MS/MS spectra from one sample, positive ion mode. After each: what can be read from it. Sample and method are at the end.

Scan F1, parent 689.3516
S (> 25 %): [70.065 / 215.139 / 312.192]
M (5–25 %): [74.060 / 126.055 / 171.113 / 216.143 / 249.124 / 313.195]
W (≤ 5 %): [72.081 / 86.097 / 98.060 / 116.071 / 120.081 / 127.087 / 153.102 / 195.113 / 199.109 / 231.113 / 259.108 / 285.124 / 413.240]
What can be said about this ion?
Fragments: 312.192 C15H26N3O4+, 215.139 C10H19N2O3+, 74.060 C3H8NO+, 70.065 C4H8N+. Ion C33H49N6O10+, likely [M+H]+ of C33H48N6O10; structure open. Class: Polypeptides. Eluted at 2.8 min.
Possible structures for C33H48N6O10 [M+H]+ (probability): CC(C)C(NC(=O)C1CCCN1C(=O)C1CCCN1C(=O)C(NC(=O)C(Cc1ccccc1)NC(=O)C(N)CCC(=O)O)C(C)O)C(=O)O (in silico) 0.21; something else 0.79

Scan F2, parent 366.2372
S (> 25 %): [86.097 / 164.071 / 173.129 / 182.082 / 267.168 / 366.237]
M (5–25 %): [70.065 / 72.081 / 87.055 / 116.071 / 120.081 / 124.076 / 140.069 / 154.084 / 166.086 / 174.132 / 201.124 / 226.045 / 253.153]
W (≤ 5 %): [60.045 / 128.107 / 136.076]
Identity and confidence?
Assigned ions: 182.082 C9H12NO3+, 173.129 C8H17N2O2+, 164.071 C9H10NO2+. Ion C17H33N3NaO4+, likely [M+Na]+ of C17H33N3O4; structure open. Eluted at 2.7 min.

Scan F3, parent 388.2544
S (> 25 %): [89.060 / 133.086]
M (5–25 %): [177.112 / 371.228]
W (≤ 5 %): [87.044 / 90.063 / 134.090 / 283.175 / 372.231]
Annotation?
Fragment formulas: 371.228 C16H35O9+, 177.112 C8H17O4+, 133.086 C6H13O3+, 89.060 C4H9O2+. Best structure, with high confidence: Octaethylene glycol, OCCOCCOCCOCCOCCOCCOCCOCCO (C16H34O9, [M+NH4]+). Class: Organooxygen compounds. Eluted at 2.4 min.
Possible structures for C16H34O9 [M+NH4]+ (probability): Octaethylene glycol, OCCOCCOCCOCCOCCOCCOCCOCCO 0.90; something else 0.10

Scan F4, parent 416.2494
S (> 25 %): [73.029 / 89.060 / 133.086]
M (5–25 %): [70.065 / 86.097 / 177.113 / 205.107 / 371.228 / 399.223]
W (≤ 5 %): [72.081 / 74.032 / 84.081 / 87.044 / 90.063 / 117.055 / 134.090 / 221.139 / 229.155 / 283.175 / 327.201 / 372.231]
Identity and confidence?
Main product ions: 133.086 C6H13O3+, 89.060 C4H9O2+, 73.029 C3H5O2+. The ion is C17H38NO10+. Class: Carboxylic acids and derivatives. Eluted at 2.7 min.

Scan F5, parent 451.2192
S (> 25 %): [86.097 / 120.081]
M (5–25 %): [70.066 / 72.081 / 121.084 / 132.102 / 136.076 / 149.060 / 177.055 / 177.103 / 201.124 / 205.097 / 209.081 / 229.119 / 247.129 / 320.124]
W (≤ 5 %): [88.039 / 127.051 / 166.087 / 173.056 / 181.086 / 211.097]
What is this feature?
Peaks explained: 120.081 C8H10N+, 86.097 C5H12N+. Ion C21H31N4O7+, likely [M+H]+ of C21H30N4O7; structure open. Class: Polypeptides. Eluted at 2.6 min.
Possible structures for C21H30N4O7 [M+H]+ (probability): CCC(C)C(NC(=O)C(CC(=O)O)NC(=O)CNC(=O)C(N)Cc1ccccc1)C(=O)O (in silico) 0.12; CC(C)CC(NC(=O)C(CC(=O)O)NC(=O)CNC(=O)C(N)Cc1ccccc1)C(=O)O (in silico) 0.03; something else 0.85

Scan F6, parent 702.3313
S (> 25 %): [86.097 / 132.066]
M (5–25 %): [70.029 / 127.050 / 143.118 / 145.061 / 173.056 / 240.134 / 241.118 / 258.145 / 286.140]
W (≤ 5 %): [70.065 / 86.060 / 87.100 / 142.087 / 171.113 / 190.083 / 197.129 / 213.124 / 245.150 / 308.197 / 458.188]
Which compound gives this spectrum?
Fragments: 132.066 C5H10NO3+, 86.097 C5H12N+. Ion C29H48N7O13+, likely [M+H]+ of C29H47N7O13; structure open. Class: Carboxylic acids and derivatives. Eluted at 2.5 min.

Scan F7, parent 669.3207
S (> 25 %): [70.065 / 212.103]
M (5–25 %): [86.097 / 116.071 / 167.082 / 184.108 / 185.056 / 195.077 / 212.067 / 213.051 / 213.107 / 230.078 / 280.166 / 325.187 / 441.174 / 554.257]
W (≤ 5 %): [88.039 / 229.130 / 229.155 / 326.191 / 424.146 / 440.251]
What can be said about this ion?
Fragments: 212.103 C9H14N3O3+, 184.108 C8H14N3O2+, 167.082 C8H11N2O2+, 70.065 C4H8N+. Ion C28H45N8O11+, likely [M+H]+ of C28H44N8O11; structure open. Class: Polypeptides. Eluted at 2.4 min.

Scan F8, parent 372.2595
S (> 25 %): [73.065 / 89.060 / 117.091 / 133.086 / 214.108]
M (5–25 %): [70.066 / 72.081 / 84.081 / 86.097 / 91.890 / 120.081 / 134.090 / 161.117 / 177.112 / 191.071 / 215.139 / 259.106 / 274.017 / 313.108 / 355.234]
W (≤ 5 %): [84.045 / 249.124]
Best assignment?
Assigned ions: 117.091 C6H13O2+, 89.060 C4H9O2+. The ion is C16H38NO8+. Class: Organooxygen compounds. Eluted at 2.8 min.

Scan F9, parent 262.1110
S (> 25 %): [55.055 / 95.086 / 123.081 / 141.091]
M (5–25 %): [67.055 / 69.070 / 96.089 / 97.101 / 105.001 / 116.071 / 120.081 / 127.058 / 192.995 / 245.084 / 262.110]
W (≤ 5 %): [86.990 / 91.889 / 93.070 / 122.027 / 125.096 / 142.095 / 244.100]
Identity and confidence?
Main product ions: 141.091 C8H13O2+, 95.086 C7H11+, 55.055 C4H7+. Ion C11H20NO4S+, likely [M+H]+ of C11H19NO4S; structure open. Class: Carboxylic acids and derivatives. Eluted at 2.5 min.
Possible structures for C11H19NO4S [M+H]+ (probability): CCCC1C(=O)OC(C)C1SCC(N)C(=O)O (in silico) 0.14; something else 0.86

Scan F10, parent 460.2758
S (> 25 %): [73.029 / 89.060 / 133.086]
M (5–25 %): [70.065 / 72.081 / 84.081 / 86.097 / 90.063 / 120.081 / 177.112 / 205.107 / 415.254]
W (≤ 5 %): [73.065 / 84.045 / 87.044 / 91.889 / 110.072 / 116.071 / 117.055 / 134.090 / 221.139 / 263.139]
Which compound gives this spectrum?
Main product ions: 133.086 C6H13O3+, 89.060 C4H9O2+, 73.029 C3H5O2+. Ion C19H42NO11+, likely [M+NH4]+ of C19H38O11; structure open. Class: Carboxylic acids and derivatives. Eluted at 2.8 min.
Possible structures for C19H38O11 [M+NH4]+ (probability): O=COCCOCCOCCOCCOCCOCCOCCOCCOCCO (in silico) 0.21; something else 0.79

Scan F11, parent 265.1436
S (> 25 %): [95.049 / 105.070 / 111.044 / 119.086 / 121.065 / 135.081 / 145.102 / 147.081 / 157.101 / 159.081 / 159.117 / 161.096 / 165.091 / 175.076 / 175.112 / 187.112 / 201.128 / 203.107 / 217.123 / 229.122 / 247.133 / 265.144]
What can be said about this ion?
The ion is C15H21O4+. Eluted at 2.4 min.

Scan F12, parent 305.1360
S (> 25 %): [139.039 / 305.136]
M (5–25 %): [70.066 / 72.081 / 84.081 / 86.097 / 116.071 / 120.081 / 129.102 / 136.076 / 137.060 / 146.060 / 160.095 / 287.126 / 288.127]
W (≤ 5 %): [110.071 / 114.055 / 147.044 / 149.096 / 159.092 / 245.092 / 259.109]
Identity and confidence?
Fragment formulas: 287.126 C13H15N6O2+, 139.039 C7H7O3+, 72.081 C4H10N+. Best formula C13H16N6O3 as [M+H]+; not identified further. Eluted at 2.4 min.

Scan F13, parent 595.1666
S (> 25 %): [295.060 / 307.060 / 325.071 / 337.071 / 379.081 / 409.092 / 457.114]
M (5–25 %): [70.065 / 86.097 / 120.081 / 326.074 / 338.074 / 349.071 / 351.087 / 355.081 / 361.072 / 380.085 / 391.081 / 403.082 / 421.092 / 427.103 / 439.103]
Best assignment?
Fragments: 457.114 C23H21O10+, 337.071 C19H13O6+, 325.071 C18H13O6+, 295.060 C17H11O5+. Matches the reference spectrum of Vicenin 2. Formula C27H30O15, ion [M+H]+, structure O=c1cc(-c2ccc(O)cc2)oc2c(C3OC(CO)C(O)C(O)C3O)c(O)c(C3OC(CO)C(O)C(O)C3O)c(O)c12. Ambiguous: 5,7-dihydroxy-3-(4-hydroxyphenyl)-6,8-bis[3,4,5-trihydroxy-6-(hydroxymethyl)oxan-2-yl]chromen-4-one (O=c1c(-c2ccc(O)cc2)coc2c(C3OC(CO)C(O)C(O)C3O)c(O)c(C3OC(CO)C(O)C(O)C3O)c(O)c12) fits too. Class: Phenylpropanoids and polyketides > Flavonoids. Eluted at 2.5 min.

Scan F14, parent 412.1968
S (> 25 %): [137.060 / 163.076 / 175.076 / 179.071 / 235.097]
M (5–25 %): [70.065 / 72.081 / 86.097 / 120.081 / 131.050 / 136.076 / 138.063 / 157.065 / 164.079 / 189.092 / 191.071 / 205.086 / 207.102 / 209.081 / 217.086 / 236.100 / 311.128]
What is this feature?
Fragment formulas: 163.076 C10H11O2+, 137.060 C8H9O2+. Ion C20H30NO8+, likely [M+NH4]+ of C20H26O8; structure open. Eluted at 2.4 min.

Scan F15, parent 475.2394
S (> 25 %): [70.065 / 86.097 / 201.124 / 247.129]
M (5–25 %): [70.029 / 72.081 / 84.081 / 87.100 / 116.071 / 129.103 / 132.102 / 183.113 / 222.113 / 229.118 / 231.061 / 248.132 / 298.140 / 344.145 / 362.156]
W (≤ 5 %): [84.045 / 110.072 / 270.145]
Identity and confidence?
Assigned ions: 247.129 C10H19N2O5+, 201.124 C9H17N2O3+, 86.097 C5H12N+. Ion C20H35N4O9+, likely [M+H]+ of C20H34N4O9; structure open. Class: Polypeptides. Eluted at 2.3 min.

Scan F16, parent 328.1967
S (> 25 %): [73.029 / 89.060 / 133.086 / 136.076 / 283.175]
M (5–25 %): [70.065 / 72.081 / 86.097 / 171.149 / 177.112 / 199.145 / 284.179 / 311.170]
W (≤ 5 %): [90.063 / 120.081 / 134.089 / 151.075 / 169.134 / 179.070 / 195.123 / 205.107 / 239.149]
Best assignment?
Main product ions: 133.086 C6H13O3+, 89.060 C4H9O2+, 73.029 C3H5O2+. The ion is C13H30NO8+. Class: Carboxylic acids and derivatives. Eluted at 2.4 min.

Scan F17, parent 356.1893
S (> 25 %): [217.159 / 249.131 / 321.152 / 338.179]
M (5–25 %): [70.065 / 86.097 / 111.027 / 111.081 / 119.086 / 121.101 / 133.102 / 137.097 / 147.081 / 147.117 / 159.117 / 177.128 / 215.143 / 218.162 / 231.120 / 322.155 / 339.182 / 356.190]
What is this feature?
Main product ions: 338.179 C18H28NO3S+, 321.152 C18H25O3S+, 249.131 C15H21OS+, 217.159 C15H21O+. The ion is C18H30NO4S+. Eluted at 2.7 min.

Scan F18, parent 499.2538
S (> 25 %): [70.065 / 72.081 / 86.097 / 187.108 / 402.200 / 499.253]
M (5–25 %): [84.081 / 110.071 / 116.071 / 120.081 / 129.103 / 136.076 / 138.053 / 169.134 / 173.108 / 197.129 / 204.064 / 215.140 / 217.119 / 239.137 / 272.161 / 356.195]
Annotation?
Ion C24H36N4NaO6+, likely [M+Na]+ of C24H36N4O6; structure open. This ion alone may not settle the call. Eluted at 2.4 min.

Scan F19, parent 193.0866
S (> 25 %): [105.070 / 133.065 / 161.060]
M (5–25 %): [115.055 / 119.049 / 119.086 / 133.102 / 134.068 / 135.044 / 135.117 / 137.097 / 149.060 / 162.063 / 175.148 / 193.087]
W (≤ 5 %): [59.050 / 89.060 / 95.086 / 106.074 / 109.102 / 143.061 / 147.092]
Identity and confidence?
Assigned ions: 161.060 C10H9O2+, 133.065 C9H9O+. The ion is C11H13O3+. Eluted at 2.3 min.

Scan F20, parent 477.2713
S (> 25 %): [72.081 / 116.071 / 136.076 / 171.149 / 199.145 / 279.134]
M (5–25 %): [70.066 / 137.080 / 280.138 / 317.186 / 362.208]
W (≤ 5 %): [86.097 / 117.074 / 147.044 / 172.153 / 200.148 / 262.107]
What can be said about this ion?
Main product ions: 279.134 C14H19N2O4+, 171.149 C9H19N2O+, 136.076 C8H10NO+, 116.071 C5H10NO2+. Ion C24H37N4O6+, likely [M+H]+ of C24H36N4O6; structure open. Class: Polypeptides. Eluted at 2.4 min.
Possible structures for C24H36N4O6 [M+H]+ (probability): CC(C)C(N)C(=O)NC(C(=O)NC(Cc1ccc(O)cc1)C(=O)N1CCCC1C(=O)O)C(C)C (in silico) 0.19; something else 0.81

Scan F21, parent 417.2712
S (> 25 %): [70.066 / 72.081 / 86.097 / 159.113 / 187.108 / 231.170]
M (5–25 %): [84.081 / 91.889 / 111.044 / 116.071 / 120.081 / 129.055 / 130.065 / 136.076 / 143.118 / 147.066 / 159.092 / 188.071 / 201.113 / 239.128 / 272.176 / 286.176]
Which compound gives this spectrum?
Assigned ions: 86.097 C5H12N+, 72.081 C4H10N+. Ion C19H37N4O6+, likely [M+H]+ of C19H36N4O6; structure open. Eluted at 2.6 min.

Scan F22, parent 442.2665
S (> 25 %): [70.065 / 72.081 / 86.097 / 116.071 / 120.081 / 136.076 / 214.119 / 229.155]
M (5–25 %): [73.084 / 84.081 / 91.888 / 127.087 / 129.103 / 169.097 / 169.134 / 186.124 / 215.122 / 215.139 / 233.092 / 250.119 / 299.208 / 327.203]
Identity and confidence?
Main product ions: 229.155 C11H21N2O3+, 214.119 C9H16N3O3+, 120.081 C8H10N+, 86.097 C5H12N+, 72.081 C4H10N+, 70.065 C4H8N+. Ion C20H36N5O6+, likely [M+H]+ of C20H35N5O6; structure open. Eluted at 2.6 min.

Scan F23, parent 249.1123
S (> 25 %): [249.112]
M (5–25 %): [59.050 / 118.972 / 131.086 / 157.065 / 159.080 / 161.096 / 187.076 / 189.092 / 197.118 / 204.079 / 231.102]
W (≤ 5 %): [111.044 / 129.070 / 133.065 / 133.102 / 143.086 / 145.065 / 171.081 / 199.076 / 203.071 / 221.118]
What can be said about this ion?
Main product ions: 187.076 C12H11O2+, 159.080 C11H11O+. The ion is C14H17O4+. Eluted at 2.8 min.

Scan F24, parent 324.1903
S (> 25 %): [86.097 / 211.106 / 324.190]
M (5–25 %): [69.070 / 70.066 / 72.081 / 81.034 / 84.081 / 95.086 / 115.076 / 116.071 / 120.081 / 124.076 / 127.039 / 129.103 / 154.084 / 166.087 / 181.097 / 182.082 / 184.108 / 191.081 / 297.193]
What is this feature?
Fragment formulas: 211.106 C8H16N2NaO3+, 184.108 C8H14N3O2+, 120.081 C8H10N+, 115.076 C6H11O2+, 86.097 C5H12N+, 70.066 C4H8N+. Ion C14H27N3NaO4+, likely [M+Na]+ of C14H27N3O4; structure open. Eluted at 2.5 min.

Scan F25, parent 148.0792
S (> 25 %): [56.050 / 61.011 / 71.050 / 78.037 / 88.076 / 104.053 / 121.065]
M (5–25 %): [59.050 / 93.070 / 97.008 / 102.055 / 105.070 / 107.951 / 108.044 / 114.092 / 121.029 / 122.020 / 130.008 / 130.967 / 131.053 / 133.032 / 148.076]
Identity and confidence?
Fragment formulas: 104.053 C4H10NS+, 88.076 C4H10NO+, 78.037 C2H8NS+, 71.050 C4H7O+, 61.011 C2H5S+, 56.050 C3H6N+. Ion C6H14NOS+, likely [M+H]+ of C6H13NOS; structure open. Eluted at 2.7 min.
Possible structures for C6H13NOS [M+H]+ (probability): N-(2-sulfanylethyl)butanamide, CCCC(=O)NCCS 0.40; N-(1-sulfanylethyl)butanamide, CCCC(=O)NC(C)S 0.06; something else 0.54

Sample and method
Organism: Homo sapiens
Instrument: Q Exactive
Study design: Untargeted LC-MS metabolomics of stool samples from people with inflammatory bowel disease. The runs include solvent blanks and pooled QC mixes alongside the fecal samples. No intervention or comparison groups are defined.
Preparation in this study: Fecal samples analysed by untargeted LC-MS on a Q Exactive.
Material: feces
Clinical group: inflammatory bowel disease
Dataset: IBD Stool Samples Metabolomics
